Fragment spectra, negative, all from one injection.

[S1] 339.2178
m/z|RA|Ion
101.0607|3|
139.1126|3|
155.1077|12|C9H15O2-
164.9720|2|
171.1856|2|
178.1008|8|
235.1345|19|C14H19O3-
237.1497|100|C14H21O3-
253.1444|9|C14H21O4-
303.1977|3|
317.2977|2|
321.2075|82|C19H29O4-
339.2169|19|C19H31O5- (precursor)
Result: C19H31O5-; most likely C19H32O5 as [M-H]-. No structure assigned. Confidence 0.98. Energy setting: 27.5.

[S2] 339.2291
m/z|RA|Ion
58.0298|9|C2H4NO-
70.0296|2|C3H4NO-
97.0658|1|C6H9O-
108.0216|1|C6H4O2-•
123.0454|2|C7H7O2-
125.0971|2|C8H13O-
129.8888|1|
203.0719|2|
224.2025|4|C14H26NO-
235.2075|1|C16H27O-
236.2024|3|C15H26NO-
260.2016|1|C17H26NO-
261.1868|1|C17H25O2-
277.2286|11|C17H29N2O-
278.2129|8|C17H28NO2-
321.2190|1|C18H29N2O3-
322.2030|2|C18H28NO4-
339.2291|100|C18H31N2O4- (precursor)
Result: C18H31N2O4-; most likely C18H32N2O4 as [M-H]-. No structure assigned. Confidence 0.98. Energy setting: 27.5.

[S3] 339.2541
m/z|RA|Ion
59.0138|37|C2H3O2-
83.0497|3|
83.8672|3|
97.0655|17|C6H9O-
111.0812|7|C7H11O-
127.1119|6|
163.1132|42|C11H15O-
165.1283|100|C11H17O-
176.1208|4|
177.1285|3|
209.1171|4|
225.2221|21|C15H29O-
271.2282|23|C16H31O3-
279.2325|30|C18H31O2-
282.1606|15|
283.1697|6|
295.2623|13|
297.2421|13|
Result: Ion formula C20H35O4-; adduct and structure open. Confidence 0.99. Energy setting: 27.5.

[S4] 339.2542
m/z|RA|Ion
57.0345|5|C3H5O-
59.0137|3|
69.0345|3|
111.0815|13|C7H11O-
165.1284|100|C11H17O-
181.1233|4|C11H17O2-
191.1081|4|
209.1185|10|C12H17O3-
227.1293|5|C12H19O4-
339.2551|3|C20H35O4- (precursor)
Result: C20H35O4-; most likely C20H36O4 as [M-H]-. No structure assigned. Confidence 0.99. Energy setting: 27.5.

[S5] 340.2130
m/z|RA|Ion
130.0873|100|C6H12NO2-
165.1284|6|C11H17O-
278.2122|3|
340.2132|42|C18H30NO5- (precursor)
Result: C18H30NO5-; most likely C18H31NO5 as [M-H]-. No structure assigned. Likely class: Carboxylic acids and derivatives. Confidence 0.99. Energy setting: 27.5.

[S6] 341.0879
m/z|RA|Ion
59.0138|8|C2H3O2-
71.0138|5|C3H3O2-
75.0087|4|C2H3O3-
85.0296|8|C4H5O2-
87.0087|3|
89.0243|9|C3H5O3-
101.0245|4|C4H5O3-
113.0244|3|
119.0502|54|C8H7O-
129.0196|2|
135.0453|25|C8H7O2-
163.0402|100|C9H7O3-
177.0408|6|C6H9O6-
179.0566|2|
195.0511|4|C6H11O7-
341.0883|7|C15H17O9- (precursor)
Result: C15H17O9-; most likely C15H18O9 as [M-H]-. No structure assigned. Likely class: Cinnamic acids and derivatives. Confidence 1.00. Energy setting: 27.5.

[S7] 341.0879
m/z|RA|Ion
57.0344|2|
59.0137|8|C2H3O2-
71.0138|18|C3H3O2-
75.0087|23|C2H3O3-
85.0294|7|C4H5O2-
87.0085|8|C3H3O3-
99.0086|25|C4H3O3-
119.0500|28|C8H7O-
129.0193|30|C5H5O4-
131.0351|2|
145.0292|5|C9H5O2-
159.0297|2|
161.0609|3|C10H9O2-
163.0399|54|C9H7O3-
177.0401|15|C6H9O6-
195.0509|70|C6H11O7-
205.0509|3|C11H9O4-
341.0880|100|C15H17O9- (precursor)
Result: Ion formula C15H17O9-; adduct and structure open. Confidence 1.00. Energy setting: 27.5.

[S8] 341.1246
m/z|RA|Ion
59.0138|100|C2H3O2-
71.0138|51|C3H3O2-
73.0294|79|C3H5O2-
75.0086|5|C2H3O3-
83.0138|16|C4H3O2-
89.0244|27|C3H5O3-
101.0244|61|C4H5O3-
113.0246|18|C5H5O3-
119.0351|5|C4H7O4-
119.0500|21|C8H7O-
134.0375|15|C8H6O2-•
137.0246|26|C7H5O3-
161.0455|7|C6H9O5-
163.0403|6|C9H7O3-
165.0404|13|C5H9O6-
179.0566|7|C6H11O6-
193.0506|7|C10H9O4-
195.0514|7|C6H11O7-
Result: C16H21O8-; most likely C16H22O8 as [M-H]-. No structure assigned. Likely class: Organooxygen compounds. Confidence 0.96. Energy setting: 27.5.

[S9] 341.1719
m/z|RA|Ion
58.0297|14|C2H4NO-
70.0297|18|C3H4NO-
71.0249|1|
87.0561|2|C3H7N2O-
96.0091|32|C4H2NO2-
96.9924|1|
113.0356|16|C4H5N2O2-
114.0195|29|C4H4NO3-
131.0463|27|C4H7N2O3-
165.1283|4|C11H17O-
182.1549|36|C11H20NO-
208.1705|5|C13H22NO-
212.9845|1|
225.1608|4|C12H21N2O2-
226.1449|14|C12H20NO3-
279.1717|12|C15H23N2O3-
323.1602|11|
341.1720|100|C16H25N2O6- (precursor)
Result: C16H25N2O6-; most likely C16H26N2O6 as [M-H]-. No structure assigned. Confidence 0.99. Energy setting: 27.5.

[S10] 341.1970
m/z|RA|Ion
59.0138|2|
97.0656|5|C6H9O-
115.0762|2|
125.0972|100|C8H13O-
127.0765|52|C7H11O2-
169.1232|38|C10H17O2-
187.0977|100|C9H15O4-
195.0513|2|
213.1130|4|
231.1244|4|
341.1965|9|C18H29O6- (precursor)
Result: C18H29O6-; most likely C18H30O6 as [M-H]-. No structure assigned. Confidence 0.99. Energy setting: 27.5.

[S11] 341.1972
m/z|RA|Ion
59.0137|3|
125.0969|4|C8H13O-
137.0973|8|C9H13O-
155.1077|100|C9H15O2-
159.1028|6|C8H15O3-
187.0980|5|C9H15O4-
199.0977|53|C10H15O4-
341.1963|11|C18H29O6- (precursor)
Result: C18H29O6-; most likely C18H30O6 as [M-H]-. No structure assigned. Confidence 0.92. Energy setting: 27.5.

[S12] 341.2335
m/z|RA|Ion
84.0216|18|
97.0294|7|C5H5O2-
99.0451|6|C5H7O2-
119.0863|3|C9H11-
126.0322|2|
137.0973|3|
171.1027|67|C9H15O3-
199.1346|4|C11H19O3-
341.2335|100|C19H33O5- (precursor)
Result: C19H33O5-; most likely C19H34O5 as [M-H]-. No structure assigned. Likely class: Fatty Acyls. Confidence 0.98. Energy setting: 27.5.

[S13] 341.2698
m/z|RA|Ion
57.0345|2|
85.0295|11|C4H5O2-
103.0401|51|C4H7O3-
255.2331|100|C16H31O2-
341.2701|12|C20H37O4- (precursor)
Result: C20H37O4-; most likely C20H38O4 as [M-H]-. No structure assigned. Likely class: Fatty Acyls. Confidence 1.00. Energy setting: 27.5.
Possible structures for C20H38O4 [M-H]- (probability): 2-hexadecanoyloxybutanoic acid, CCCCCCCCCCCCCCCC(=O)OC(CC)C(=O)O, p=48%; 4-hexadecanoyloxybutanoic acid, CCCCCCCCCCCCCCCC(=O)OCCCC(=O)O, p=7%; 2-hexadecanoyloxy-2-methylpropanoic acid, CCCCCCCCCCCCCCCC(=O)OC(C)(C)C(=O)O, p=7%; something else, p=38%

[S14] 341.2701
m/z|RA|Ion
75.0087|100|C2H3O3-
283.2646|50|C18H35O2-
341.2701|26|C20H37O4- (precursor)
Result: C20H37O4-; most likely C20H38O4 as [M-H]-. No structure assigned. Confidence 0.99. Energy setting: 27.5.
Possible structures for C20H38O4 [M-H]- (probability): FAHFA 18:0/2:0, CCCCCCCCCCCCCCCCCC(=O)OCC(=O)O, p=9%; (2-hydroxyacetyl) octadecanoate, CCCCCCCCCCCCCCCCCC(=O)OC(=O)CO, p=4%; something else, p=87%

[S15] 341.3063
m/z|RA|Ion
293.2842|3|
295.3008|87|C20H39O-
323.2941|2|
341.3064|100|C21H41O3- (precursor)
Result: Ion formula C21H41O3-; adduct and structure open. Likely class: Fatty Acyls. Confidence 1.00. Energy setting: 27.5.

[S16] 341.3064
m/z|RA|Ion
71.0502|20|C4H7O-
267.2701|5|C18H35O-
281.2852|43|C19H37O-
323.2959|21|C21H39O2-
341.3064|100|C21H41O3- (precursor)
Result: Ion formula C21H41O3-; adduct and structure open. Confidence 1.00. Energy setting: 27.5.

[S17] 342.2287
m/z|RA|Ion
58.0298|4|C2H4NO-
139.1128|9|C9H15O-
143.1078|100|C8H15O2-
154.1235|8|C9H16NO-
157.1234|19|C9H17O2-
159.1028|9|C8H15O3-
170.1184|18|C9H16NO2-
171.1391|7|C10H19O2-
183.1025|5|C10H15O3-
198.1140|19|C10H16NO3-
200.1295|32|C10H18NO3-
216.1242|74|C10H18NO4-
324.2283|2|
342.2293|60|C18H32NO5- (precursor)
Result: C18H32NO5-; most likely C18H33NO5 as [M-H]-. No structure assigned. Confidence 0.99. Energy setting: 27.5.

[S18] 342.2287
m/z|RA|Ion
58.0298|4|
125.0971|29|C8H13O-
127.1129|4|C8H15O-
140.1084|5|C8H14NO-
142.1238|3|
156.1032|8|C8H14NO2-
157.1233|62|C9H17O2-
171.1392|15|C10H19O2-
173.1183|23|C9H17O3-
184.0977|14|C9H14NO3-
186.1136|100|C9H16NO3-
202.1086|45|C9H16NO4-
342.2289|52|C18H32NO5- (precursor)
Result: C18H32NO5-; most likely C18H33NO5 as [M-H]-. No structure assigned. Confidence 0.98. Energy setting: 27.5.

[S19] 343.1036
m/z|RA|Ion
59.0138|3|
124.0166|29|C6H4O3-•
137.0609|9|C8H9O2-
139.0401|100|C7H7O3-
181.0507|31|C9H9O4-
343.1033|11|C15H19O9- (precursor)
Result: C15H19O9-; most likely C15H20O9 as [M-H]-. No structure assigned. Likely class: Organooxygen compounds. Confidence 0.96. Energy setting: 27.5.

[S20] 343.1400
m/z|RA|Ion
71.0136|8|C3H3O2-
115.0036|11|C4H3O4-
133.0144|7|C4H5O5-
165.1284|19|C11H17O-
183.1390|100|C11H19O2-
227.1290|72|C12H19O4-
343.1400|5|C16H23O8- (precursor)
Result: C16H23O8-; most likely C16H24O8 as [M-H]-. No structure assigned. Confidence 0.98. Energy setting: 27.5.

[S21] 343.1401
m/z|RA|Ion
59.0138|100|C2H3O2-
71.0139|3|
101.0242|4|
283.1188|8|C14H19O6-
Result: C16H23O8-; most likely C16H24O8 as [M-H]-. No structure assigned. Confidence 0.90. Energy setting: 27.5.

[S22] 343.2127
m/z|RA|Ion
57.0344|4|C3H5O-
71.0502|3|C4H7O-
83.0503|1|C5H7O-
84.0217|3|
85.0295|3|C4H5O2-
87.0452|2|C4H7O2-
95.0503|8|C6H7O-
113.0605|4|C6H9O2-
171.1029|15|C9H15O3-
183.1392|3|C11H19O2-
185.1187|2|C10H17O3-
209.1186|4|C12H17O3-
211.1340|21|C12H19O3-
229.1447|26|C12H21O4-
237.1499|11|C14H21O3-
249.1489|3|
325.2021|5|C18H29O5-
343.2127|100|C18H31O6- (precursor)
Result: Ion formula C18H31O6-; adduct and structure open. Likely class: Fatty Acyls. Confidence 1.00. Energy setting: 27.5.

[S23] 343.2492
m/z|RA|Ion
121.1024|10|C9H13-
127.1122|3|
137.0974|3|
139.1130|3|
171.1028|86|C9H15O3-
343.2494|100|C19H35O5- (precursor)
Result: C19H35O5-; most likely C19H36O5 as [M-H]-. No structure assigned. Likely class: Fatty Acyls. Confidence 0.98. Energy setting: 27.5.
Possible structures for C19H36O5 [M-H]- (probability): 9,13-dihydroxy-10-methoxyoctadec-11-enoic acid, CCCCCC(O)C=CC(OC)C(O)CCCCCCCC(=O)O, p=30%; 9,12-dihydroxy-13-methoxyoctadec-10-enoic acid, CCCCCC(OC)C(O)C=CC(O)CCCCCCCC(=O)O, p=6%; 9,13-dihydroxy-12-methoxyoctadec-10-enoic acid, CCCCCC(O)C(C=CC(O)CCCCCCCC(=O)O)OC, p=5%; something else, p=59%

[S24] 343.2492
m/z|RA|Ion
59.0138|1|C2H3O2-
69.0346|1|C4H5O-
83.0497|1|
97.0657|1|
99.0816|9|C6H11O-
115.0763|2|C6H11O2-
116.0799|1|
121.1025|2|C9H13-
125.0967|2|C8H13O-
139.1131|1|
171.1027|27|C9H15O3-
175.1122|1|
193.1234|19|
211.1334|4|C12H19O3-
225.1497|26|C13H21O3-
243.1600|8|C13H23O4-
293.2123|4|C18H29O3-
343.2493|100|C19H35O5- (precursor)
Result: C19H35O5-; most likely C19H36O5 as [M-H]-. No structure assigned. Likely class: Fatty Acyls. Confidence 0.99. Energy setting: 27.5.
Possible structures for C19H36O5 [M-H]- (probability): 9,13-dihydroxy-12-methoxyoctadec-10-enoic acid, CCCCCC(O)C(C=CC(O)CCCCCCCC(=O)O)OC, p=30%; 9,13-dihydroxy-10-methoxyoctadec-11-enoic acid, CCCCCC(O)C=CC(OC)C(O)CCCCCCCC(=O)O, p=5%; 12,13-dihydroxy-11-methoxy-9-octadecenoic acid, CCCCCC(O)C(O)C(C=CCCCCCCCC(=O)O)OC, p=4%; something else, p=61%

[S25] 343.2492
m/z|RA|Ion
57.9784|1|
62.0223|1|
97.0052|1|
99.0817|8|C6H11O-
121.1024|2|C9H13-
125.0967|1|
141.9974|1|
171.1028|36|C9H15O3-
193.1235|19|
211.1344|2|C12H19O3-
225.1498|26|C13H21O3-
243.1599|7|C13H23O4-
293.2143|2|
343.2494|100|C19H35O5- (precursor)
Result: C19H35O5-; most likely C19H36O5 as [M-H]-. No structure assigned. Likely class: Fatty Acyls. Confidence 0.98. Energy setting: 27.5.
Possible structures for C19H36O5 [M-H]- (probability): 9,13-dihydroxy-12-methoxyoctadec-10-enoic acid, CCCCCC(O)C(C=CC(O)CCCCCCCC(=O)O)OC, p=30%; 9,13-dihydroxy-10-methoxyoctadec-11-enoic acid, CCCCCC(O)C=CC(OC)C(O)CCCCCCCC(=O)O, p=5%; 12,13-dihydroxy-11-methoxy-9-octadecenoic acid, CCCCCC(O)C(O)C(C=CCCCCCCCC(=O)O)OC, p=4%; something else, p=61%

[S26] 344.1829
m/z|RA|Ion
58.0298|11|C2H4NO-
99.0565|5|C4H7N2O-
101.0719|2|
110.0247|32|C5H4NO2-
129.0673|2|
130.0873|69|C6H12NO2-
143.1190|16|C7H15N2O-
150.0423|5|
169.0619|14|C7H9N2O3-
187.1088|7|C8H15N2O3-
214.1563|100|C10H20N3O2-
256.1669|4|C12H22N3O3-
300.1566|81|C13H22N3O5-
344.1824|29|C15H26N3O6- (precursor)
Result: C15H26N3O6-; most likely C15H27N3O6 as [M-H]-. No structure assigned. Confidence 0.99. Energy setting: 27.5.

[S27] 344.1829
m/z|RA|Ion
58.0298|9|C2H4NO-
99.0565|2|
101.0721|3|
110.0248|24|C5H4NO2-
127.0512|4|
129.0674|4|
130.0874|69|C6H12NO2-
143.1190|15|C7H15N2O-
150.0422|3|
169.0619|15|C7H9N2O3-
169.0985|3|
187.1083|6|C8H15N2O3-
214.1563|100|C10H20N3O2-
256.1673|2|
300.1568|79|C13H22N3O5-
344.1821|23|C15H26N3O6- (precursor)
Result: C15H26N3O6-; most likely C15H27N3O6 as [M-H]-. No structure assigned. Confidence 0.99. Energy setting: 27.5.

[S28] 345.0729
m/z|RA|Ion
136.0769|13|
184.0643|2|
200.0586|5|
201.1039|3|
213.1033|3|
214.0744|5|
228.0535|15|C12H8N2O3-•
229.0984|54|C13H13N2O2-
239.0826|48|C14H11N2O2-
240.0541|7|
255.0777|100|C14H11N2O3-
256.0853|22|C14H12N2O3-•
257.0663|3|
257.0933|95|C14H13N2O3-
283.0728|46|C15H11N2O4-
301.0832|78|C15H13N2O5-
345.0733|40|C16H13N2O7- (precursor)
Result: C16H13N2O7-; most likely C16H14N2O7 as [M-H]-. No structure assigned. Confidence 0.98. Energy setting: 27.5.

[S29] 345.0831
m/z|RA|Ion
59.0137|6|C2H3O2-
71.0501|2|
97.0293|6|C5H5O2-
127.0511|5|
129.1034|4|
137.0244|12|C7H5O3-
139.0401|100|C7H7O3-
145.0619|4|
301.1512|4|
306.9425|4|
345.0825|25|C14H17O10- (precursor)
Result: C14H17O10-; most likely C14H18O10 as [M-H]-. No structure assigned. Likely class: Organooxygen compounds. Confidence 0.95. Energy setting: 27.5.

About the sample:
Organism listed for the study: Astragalus membranaceus
Acquired on: Q Exactive
Title: Reference metabolome of Astragalus membranaceus, several tissues, redundant spectra removed
